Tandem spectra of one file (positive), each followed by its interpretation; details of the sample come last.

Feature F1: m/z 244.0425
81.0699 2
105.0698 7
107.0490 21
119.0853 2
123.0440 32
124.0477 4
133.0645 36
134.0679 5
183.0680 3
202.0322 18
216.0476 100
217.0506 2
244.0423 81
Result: Best ion formula, uncertain: C13H10NO2S+. (p = 0.78). RT 4.2 min.
Peak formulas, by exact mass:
244.0423: C13H10NO2S+ precursor
216.0476: C12H10NOS+ (loss of CO)
202.0322: C11H8NOS+ (loss of C2H2O)
123.0440: C7H7O2+ (loss of C6H3NS)
107.0490: C7H7O+ (loss of C6H3NOS)

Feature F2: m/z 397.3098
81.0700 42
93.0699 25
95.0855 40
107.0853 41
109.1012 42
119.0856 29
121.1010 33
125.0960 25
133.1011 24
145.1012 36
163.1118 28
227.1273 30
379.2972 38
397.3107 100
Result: The ion is C27H41O2+. (p = 1.00). RT 4.2 min.
Chance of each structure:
Calcitetrol, C=C1C(=CC=C2CCCC3(C)C2CCC3C(C)CCC(O)C(C)(C)O)CC(O)CC1O as [M+H-2H2O]+ (0.19)
C=C1CCC(O)(O)CC1=CC=C1CCCC2(C)C1CCC2C(C)CCC(O)C(C)(C)O as [M+H-2H2O]+ (0.05)
25-hydroxy-24-oxocalciol, C=C1CCC(O)CC1=CC=C1CCCC2(C)C1CCC2C(C)CCC(=O)C(C)(C)O as [M+H-H2O]+ (0.05)
C=C1CCC(O)(O)CC1=CC=C1CCCC2(C)C1CCC2C(C)CCC(=O)C(C)C as [M+H-H2O]+ (0.05)
none of these (0.66)
Peak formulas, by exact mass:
397.3107: C27H41O2+ precursor
163.1118: C11H15O+
145.1012: C11H13+
133.1011: C10H13+
125.0960: C8H13O+
121.1010: C9H13+
119.0856: C9H11+
109.1012: C8H13+
107.0853: C8H11+
95.0855: C7H11+
93.0699: C7H9+
81.0700: C6H9+

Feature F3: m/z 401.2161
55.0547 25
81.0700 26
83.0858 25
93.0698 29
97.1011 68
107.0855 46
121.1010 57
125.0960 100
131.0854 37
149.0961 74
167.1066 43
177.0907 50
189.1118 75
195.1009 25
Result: Likely formula C20H32O8 ([M+H]+, ion C20H33O8+). (p = 0.92). RT 4.3 min.
Peak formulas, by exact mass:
195.1009: C11H15O3+
189.1118: C9H17O4+
177.0907: C11H13O2+
167.1066: C10H15O2+
149.0961: C10H13O+
131.0854: C10H11+
125.0960: C8H13O+
121.1010: C9H13+
107.0855: C8H11+
97.1011: C7H13+
93.0698: C7H9+
83.0858: C6H11+
81.0700: C6H9+
55.0547: C4H7+

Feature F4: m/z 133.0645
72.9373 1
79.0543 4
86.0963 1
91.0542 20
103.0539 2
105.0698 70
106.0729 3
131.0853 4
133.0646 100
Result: The ion is C9H9O+. (p = 1.00). RT 4.3 min.
Peak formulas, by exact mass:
133.0646: C9H9O+ precursor
105.0698: C8H9+ (loss of CO)
91.0542: C7H7+ (loss of C2H2O)
79.0543: C6H7+ (loss of C3H2O)

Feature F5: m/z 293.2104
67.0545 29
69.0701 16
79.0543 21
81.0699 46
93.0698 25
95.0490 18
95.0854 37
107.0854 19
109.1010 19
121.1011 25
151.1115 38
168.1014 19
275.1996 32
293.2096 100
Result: The ion is C18H29O3+. Likely class: Fatty Acyls. (p = 1.00). RT 4.3 min.
Peak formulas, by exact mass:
293.2096: C18H29O3+ precursor
275.1996: C18H27O2+ (loss of H2O)
151.1115: C10H15O+ (loss of C8H14O2)
121.1011: C9H13+ (loss of C9H16O3)
109.1010: C8H13+ (loss of C10H16O3)
107.0854: C8H11+ (loss of C10H18O3)
95.0854: C7H11+ (loss of C11H18O3)
95.0490: C6H7O+ (loss of C12H22O2)
93.0698: C7H9+
81.0699: C6H9+
79.0543: C6H7+
69.0701: C5H9+
67.0545: C5H7+

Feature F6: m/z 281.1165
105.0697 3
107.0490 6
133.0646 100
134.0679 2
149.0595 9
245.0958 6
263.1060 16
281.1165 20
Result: The ion is C18H17O3+. Likely class: Furanoid lignans. (p = 0.98). RT 4.3 min.
Chance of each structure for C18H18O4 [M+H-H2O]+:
Enterolactone, O=C1OCC(Cc2cccc(O)c2)C1Cc1cccc(O)c1 (0.30)
none of these (0.70)
Peak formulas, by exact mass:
281.1165: C18H17O3+ precursor
263.1060: C18H15O2+ (loss of H2O)
245.0958: C18H13O+ (loss of 2 H2O)
149.0595: C9H9O2+ (loss of C9H8O)
133.0646: C9H9O+ (loss of C9H8O2)
107.0490: C7H7O+ (loss of C11H10O2)

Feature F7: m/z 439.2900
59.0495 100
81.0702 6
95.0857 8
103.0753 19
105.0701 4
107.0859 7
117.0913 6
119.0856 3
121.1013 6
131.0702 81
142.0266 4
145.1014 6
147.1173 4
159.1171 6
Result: Likely formula C21H42O9 ([M+H]+, ion C21H43O9+). Likely class: Organooxygen compounds. (p = 0.93). RT 4.3 min.
Chance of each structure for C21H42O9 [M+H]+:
CC(O)COC(C)COC(C)COC(C)COC(C)COC(C)COC(C)C(=O)O (in silico) (0.17)
CC(O)COC(C)COC(C)COC(C)COC(C)COC(C)COCCC(=O)O (0.08)
none of these (0.75)
Peak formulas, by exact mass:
159.1171: C12H15+
145.1014: C11H13+
131.0702: C6H11O3+
121.1013: C9H13+
117.0913: C6H13O2+
107.0859: C8H11+
103.0753: C5H11O2+
95.0857: C7H11+
81.0702: C6H9+
59.0495: C3H7O+

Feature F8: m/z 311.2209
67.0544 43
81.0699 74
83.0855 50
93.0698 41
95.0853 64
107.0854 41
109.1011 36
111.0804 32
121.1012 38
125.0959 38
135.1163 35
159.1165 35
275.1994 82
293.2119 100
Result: The ion is C18H31O4+. (p = 1.00). RT 4.3 min.
Peak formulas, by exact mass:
293.2119: C18H29O3+ (loss of H2O)
275.1994: C18H27O2+ (loss of 2 H2O)
159.1165: C12H15+ (loss of C6H16O4)
135.1163: C10H15+ (loss of C8H16O4)
125.0959: C8H13O+ (loss of C10H18O3)
121.1012: C9H13+ (loss of C9H18O4)
111.0804: C7H11O+
109.1011: C8H13+
107.0854: C8H11+
95.0853: C7H11+
93.0698: C7H9+
83.0855: C6H11+
81.0699: C6H9+
67.0544: C5H7+

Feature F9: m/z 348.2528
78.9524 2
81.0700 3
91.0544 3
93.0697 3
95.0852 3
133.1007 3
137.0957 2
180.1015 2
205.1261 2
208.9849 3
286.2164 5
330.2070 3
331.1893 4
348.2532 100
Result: The ion is C21H34NO3+. (p = 0.99). RT 4.3 min.
Peak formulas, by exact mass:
348.2532: C21H34NO3+ precursor
286.2164: C19H28NO+ (loss of C2H6O2)
180.1015: C10H14NO2+ (loss of C11H20O)
137.0957: C9H13O+
133.1007: C10H13+
95.0852: C7H11+
93.0697: C7H9+
91.0544: C7H7+
81.0700: C6H9+

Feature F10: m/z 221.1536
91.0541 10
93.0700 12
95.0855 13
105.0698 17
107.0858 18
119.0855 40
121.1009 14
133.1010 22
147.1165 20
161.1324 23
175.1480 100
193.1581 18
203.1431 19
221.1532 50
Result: Level 3: related to the [M+H]+ ion of 2-[(2R,8S,8aR)-8,8a-dimethyl-2,3,5,6,7,8-hexahydro-1H-naphthalen-2-yl]prop-2-enoic acid, C=C(C(=O)O)C1CC=C2CCCC(C)C2(C)C1, with -CH2 (-14.0157 Da). That gives C14H20O2 ([M+H]+). Reads as one CH2 fewer (demethylated form or lower homolog). Treat the relationship as a lead only. RT 4.3 min.
Peak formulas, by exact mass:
221.1532: C14H21O2+ precursor
203.1431: C14H19O+ (loss of H2O)
193.1581: C13H21O+ (loss of CO)
175.1480: C13H19+ (loss of CH2O2)
161.1324: C12H17+ (loss of C2H4O2)
147.1165: C11H15+ (loss of C3H6O2)
133.1010: C10H13+ (loss of C4H8O2)
121.1009: C9H13+ (loss of C5H8O2)
119.0855: C9H11+ (loss of C5H10O2)
107.0858: C8H11+ (loss of C6H10O2)
105.0698: C8H9+ (loss of C6H12O2)
95.0855: C7H11+ (loss of C7H10O2)
93.0700: C7H9+ (loss of C7H12O2)
91.0541: C7H7+ (loss of C7H14O2)

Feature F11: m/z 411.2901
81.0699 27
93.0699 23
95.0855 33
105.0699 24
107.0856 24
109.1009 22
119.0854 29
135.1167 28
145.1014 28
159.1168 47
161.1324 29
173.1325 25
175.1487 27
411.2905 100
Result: The ion is C27H39O3+. (p = 1.00). RT 4.3 min.
Peak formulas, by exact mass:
411.2905: C27H39O3+ precursor
175.1487: C13H19+
173.1325: C13H17+
161.1324: C12H17+
159.1168: C12H15+
145.1014: C11H13+
135.1167: C10H15+
119.0854: C9H11+
109.1009: C8H13+
107.0856: C8H11+
105.0699: C8H9+
95.0855: C7H11+
93.0699: C7H9+
81.0699: C6H9+

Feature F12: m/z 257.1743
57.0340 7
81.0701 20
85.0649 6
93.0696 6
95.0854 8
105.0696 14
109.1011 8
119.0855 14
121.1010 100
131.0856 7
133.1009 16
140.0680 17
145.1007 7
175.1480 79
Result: Likely formula C14H24O4 ([M+H]+, ion C14H25O4+). (p = 0.91). RT 4.3 min.
Peak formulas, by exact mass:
175.1480: C13H19+ (loss of CH6O4)
145.1007: C11H13+ (loss of C3H12O4)
133.1009: C10H13+ (loss of C4H12O4)
131.0856: C10H11+ (loss of C4H14O4)
121.1010: C9H13+ (loss of C5H12O4)
119.0855: C9H11+ (loss of C5H14O4)
109.1011: C8H13+ (loss of C6H12O4)
105.0696: C8H9+ (loss of C6H16O4)
95.0854: C7H11+ (loss of C7H14O4)
93.0696: C7H9+ (loss of C7H16O4)
85.0649: C5H9O+ (loss of C9H16O3)
81.0701: C6H9+ (loss of C8H16O4)
57.0340: C3H5O+

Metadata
Sample origin: Mus musculus
Instrument: Q Exactive
Treatment: MV
Sleep: ad libitum
Strain: C57BL/6N
Material: stool
Latitude and longitude as deposited: 42.06 N, 87.67 W
Time: surgery
Method: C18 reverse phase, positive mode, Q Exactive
Extract: methanol-water (1:1)
Study: ONR Primary - Stool
Keywords: sleep, GNPS, ONR, Stool, Metabolomics
MassIVE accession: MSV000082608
